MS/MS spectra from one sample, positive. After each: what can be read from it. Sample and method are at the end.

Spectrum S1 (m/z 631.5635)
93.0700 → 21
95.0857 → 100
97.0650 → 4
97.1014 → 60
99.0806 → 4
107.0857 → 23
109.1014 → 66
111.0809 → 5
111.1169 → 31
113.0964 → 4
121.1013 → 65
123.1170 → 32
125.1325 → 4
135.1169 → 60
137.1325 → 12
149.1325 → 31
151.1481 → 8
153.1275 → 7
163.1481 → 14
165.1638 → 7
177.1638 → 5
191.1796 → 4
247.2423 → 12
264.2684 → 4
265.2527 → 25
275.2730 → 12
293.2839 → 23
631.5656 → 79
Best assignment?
Best ion formula, uncertain: C41H75O4+. RT 57.9 min.

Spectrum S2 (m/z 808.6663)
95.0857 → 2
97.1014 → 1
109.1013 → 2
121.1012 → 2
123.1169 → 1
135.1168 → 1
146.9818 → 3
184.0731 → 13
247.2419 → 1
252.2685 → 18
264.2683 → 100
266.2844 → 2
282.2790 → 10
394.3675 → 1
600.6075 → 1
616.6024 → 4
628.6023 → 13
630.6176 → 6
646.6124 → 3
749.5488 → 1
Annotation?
Head-group and chain ions give hexosylceramide: HexCer 18:1;O2/24:2, C48H89NO8, [M+H]+. RT 58.7 min.

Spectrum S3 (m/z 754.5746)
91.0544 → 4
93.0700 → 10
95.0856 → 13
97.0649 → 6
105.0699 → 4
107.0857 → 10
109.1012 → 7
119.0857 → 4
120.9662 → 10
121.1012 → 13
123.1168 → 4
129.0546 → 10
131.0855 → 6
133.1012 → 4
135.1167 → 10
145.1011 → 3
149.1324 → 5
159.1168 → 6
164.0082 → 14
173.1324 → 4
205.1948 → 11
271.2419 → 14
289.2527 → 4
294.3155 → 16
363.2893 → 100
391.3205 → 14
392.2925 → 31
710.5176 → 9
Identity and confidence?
Composition C43H81NO7P+; not identified further. (p = 1.00). RT 59.1 min.

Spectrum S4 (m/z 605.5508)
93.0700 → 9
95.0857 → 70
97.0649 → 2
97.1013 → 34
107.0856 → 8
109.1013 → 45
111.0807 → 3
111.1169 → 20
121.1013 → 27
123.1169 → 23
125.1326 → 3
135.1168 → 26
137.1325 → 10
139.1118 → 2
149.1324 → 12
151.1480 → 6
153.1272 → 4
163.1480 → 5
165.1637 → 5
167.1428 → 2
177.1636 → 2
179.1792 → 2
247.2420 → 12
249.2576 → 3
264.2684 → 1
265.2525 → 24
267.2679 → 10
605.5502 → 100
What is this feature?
Likely formula C39H74O5 ([M+H-H2O]+, ion C39H73O4+). Class: Glycerolipids. (p = 0.95). RT 57.5 min.

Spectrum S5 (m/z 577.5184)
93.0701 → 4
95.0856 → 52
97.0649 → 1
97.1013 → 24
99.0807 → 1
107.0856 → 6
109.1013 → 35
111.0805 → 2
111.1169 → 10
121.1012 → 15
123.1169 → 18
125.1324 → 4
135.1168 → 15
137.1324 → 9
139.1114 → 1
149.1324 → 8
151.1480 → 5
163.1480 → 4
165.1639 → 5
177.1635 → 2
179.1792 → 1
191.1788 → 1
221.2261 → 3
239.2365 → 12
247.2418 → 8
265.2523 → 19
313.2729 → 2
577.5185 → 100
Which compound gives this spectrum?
Composition C37H69O4+; not identified further. Class: Glycerolipids. (p = 1.00). RT 59.6 min.

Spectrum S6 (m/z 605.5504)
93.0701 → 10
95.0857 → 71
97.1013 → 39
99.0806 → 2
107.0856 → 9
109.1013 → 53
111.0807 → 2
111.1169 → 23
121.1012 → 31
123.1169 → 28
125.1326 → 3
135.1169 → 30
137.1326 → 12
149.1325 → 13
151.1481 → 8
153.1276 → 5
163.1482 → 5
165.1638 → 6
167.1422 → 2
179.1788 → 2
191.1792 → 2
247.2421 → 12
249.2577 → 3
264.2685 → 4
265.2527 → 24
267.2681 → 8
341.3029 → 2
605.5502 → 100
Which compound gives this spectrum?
Likely formula C39H74O5 ([M+H-H2O]+, ion C39H73O4+). (p = 0.95). RT 58.7 min.

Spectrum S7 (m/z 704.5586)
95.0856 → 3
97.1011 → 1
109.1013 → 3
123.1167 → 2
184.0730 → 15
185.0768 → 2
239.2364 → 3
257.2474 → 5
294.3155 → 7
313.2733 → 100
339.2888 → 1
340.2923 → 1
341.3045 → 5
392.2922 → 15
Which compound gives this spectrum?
PE O-34:1, C39H78NO7P, [M+H]+ (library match). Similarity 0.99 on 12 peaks. RT 58.9 min.

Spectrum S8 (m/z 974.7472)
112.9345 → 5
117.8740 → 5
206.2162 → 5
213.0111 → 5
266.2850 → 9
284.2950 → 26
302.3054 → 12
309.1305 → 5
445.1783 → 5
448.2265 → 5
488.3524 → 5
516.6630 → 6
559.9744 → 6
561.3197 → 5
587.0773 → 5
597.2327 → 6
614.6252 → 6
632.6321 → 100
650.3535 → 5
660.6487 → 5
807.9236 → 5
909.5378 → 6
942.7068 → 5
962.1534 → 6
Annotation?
Lipid Hex2Cer 42:1;O2 (C54H103NO13, [M+H]+); chains and positions are not fixed. (p = 1.00). RT 59.3 min.

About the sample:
Species: Homo sapiens
Instrument: LTQ Orbitrap Velos
Study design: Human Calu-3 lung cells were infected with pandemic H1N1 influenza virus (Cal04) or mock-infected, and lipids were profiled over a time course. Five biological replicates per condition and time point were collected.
Time: 36 h
Method: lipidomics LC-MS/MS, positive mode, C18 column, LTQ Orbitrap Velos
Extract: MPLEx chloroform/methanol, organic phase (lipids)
Treatment: mock infection
Strain: Calu-3
Material: cultured lung cells, lipid extract
Dataset: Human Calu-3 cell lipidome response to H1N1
